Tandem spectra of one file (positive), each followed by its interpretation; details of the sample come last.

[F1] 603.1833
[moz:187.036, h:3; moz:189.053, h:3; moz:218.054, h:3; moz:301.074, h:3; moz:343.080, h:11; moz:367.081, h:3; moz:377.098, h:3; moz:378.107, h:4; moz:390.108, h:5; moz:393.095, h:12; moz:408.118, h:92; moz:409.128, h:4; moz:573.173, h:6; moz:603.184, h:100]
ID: Likely formula C31H32O11 ([M+Na]+, ion C31H32NaO11+). Likely class: 2-arylbenzofuran flavonoids. Elutes at 375 s.
Fragment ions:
393.095 C20H18NaO7+
408.118 C21H21NaO7+•
409.128 C23H21O7+ (loss of C8H11NaO4)
573.173 C30H30NaO10+ (loss of CH2O)
603.184 precursor
Chance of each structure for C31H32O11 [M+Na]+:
COc1cc(C(=O)C(CO)Oc2c(OC)cc(C3Oc4c(OC)cc(C=CC=O)cc4C3CO)cc2OC)ccc1O (in silico) 16%
something else 84%

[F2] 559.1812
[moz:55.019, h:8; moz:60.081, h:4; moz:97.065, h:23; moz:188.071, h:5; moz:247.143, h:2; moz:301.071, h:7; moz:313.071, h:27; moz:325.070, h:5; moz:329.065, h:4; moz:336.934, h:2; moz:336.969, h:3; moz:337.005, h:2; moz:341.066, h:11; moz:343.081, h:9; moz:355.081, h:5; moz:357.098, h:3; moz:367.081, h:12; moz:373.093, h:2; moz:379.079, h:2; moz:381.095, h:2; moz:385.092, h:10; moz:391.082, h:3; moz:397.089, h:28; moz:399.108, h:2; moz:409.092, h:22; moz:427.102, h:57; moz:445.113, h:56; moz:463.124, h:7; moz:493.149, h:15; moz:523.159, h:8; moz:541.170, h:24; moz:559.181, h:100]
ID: Likely formula C28H30O12 ([M+H]+, ion C28H31O12+). Elutes at 379 s.
Fragment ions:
55.019 C3H3O+
97.065 C6H9O+
301.071 C16H13O6+
313.071 C17H13O6+
325.070 C18H13O6+
329.065 C17H13O7+
341.066 C18H13O7+
343.081 C18H15O7+
355.081 C19H15O7+
357.098 C19H17O7+
367.081 C20H15O7+ (loss of C8H16O5)
373.093 C19H17O8+ (loss of C9H14O4)
385.092 C20H17O8+ (loss of C8H14O4)
409.092 C22H17O8+ (loss of C6H14O4)
427.102 C22H19O9+ (loss of C6H12O3)
445.113 C22H21O10+ (loss of C6H10O2)
463.124 C22H23O11+ (loss of C6H8O)
493.149 C27H25O9+ (loss of CH6O3)
523.159 C28H27O10+ (loss of 2 H2O)
541.170 C28H29O11+ (loss of H2O)
559.181 precursor

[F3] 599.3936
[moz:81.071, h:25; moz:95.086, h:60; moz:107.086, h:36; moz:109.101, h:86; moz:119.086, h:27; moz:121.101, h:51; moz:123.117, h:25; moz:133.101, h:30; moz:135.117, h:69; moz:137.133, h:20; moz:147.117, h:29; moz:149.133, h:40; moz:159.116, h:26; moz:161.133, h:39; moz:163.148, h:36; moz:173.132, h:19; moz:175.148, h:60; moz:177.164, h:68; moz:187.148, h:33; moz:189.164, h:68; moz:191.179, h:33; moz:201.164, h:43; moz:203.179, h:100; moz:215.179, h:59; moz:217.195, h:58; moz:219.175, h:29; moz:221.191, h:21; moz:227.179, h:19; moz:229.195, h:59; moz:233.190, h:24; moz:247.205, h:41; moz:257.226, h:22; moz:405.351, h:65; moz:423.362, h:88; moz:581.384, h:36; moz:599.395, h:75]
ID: The ion is C36H55O7+. Elutes at 381 s.
Fragment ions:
81.071 C6H9+
95.086 C7H11+
107.086 C8H11+
109.101 C8H13+
119.086 C9H11+
121.101 C9H13+
123.117 C9H15+
133.101 C10H13+
135.117 C10H15+
137.133 C10H17+
147.117 C11H15+
149.133 C11H17+
159.116 C12H15+
161.133 C12H17+
163.148 C12H19+
173.132 C13H17+
175.148 C13H19+
177.164 C13H21+
187.148 C14H19+
189.164 C14H21+
191.179 C14H23+
201.164 C15H21+
203.179 C15H23+
215.179 C16H23+
217.195 C16H25+
219.175 C15H23O+
221.191 C15H25O+
227.179 C17H23+
229.195 C17H25+
233.190 C16H25O+
247.205 C17H27O+
257.226 C19H29+
405.351 C30H45+ (loss of C6H10O7)
423.362 C30H47O+ (loss of C6H8O6)
581.384 C36H53O6+ (loss of H2O)
599.395 precursor

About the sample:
Species: Cytisus scoparius
Instrument: Orbitrap Fusion
Sample: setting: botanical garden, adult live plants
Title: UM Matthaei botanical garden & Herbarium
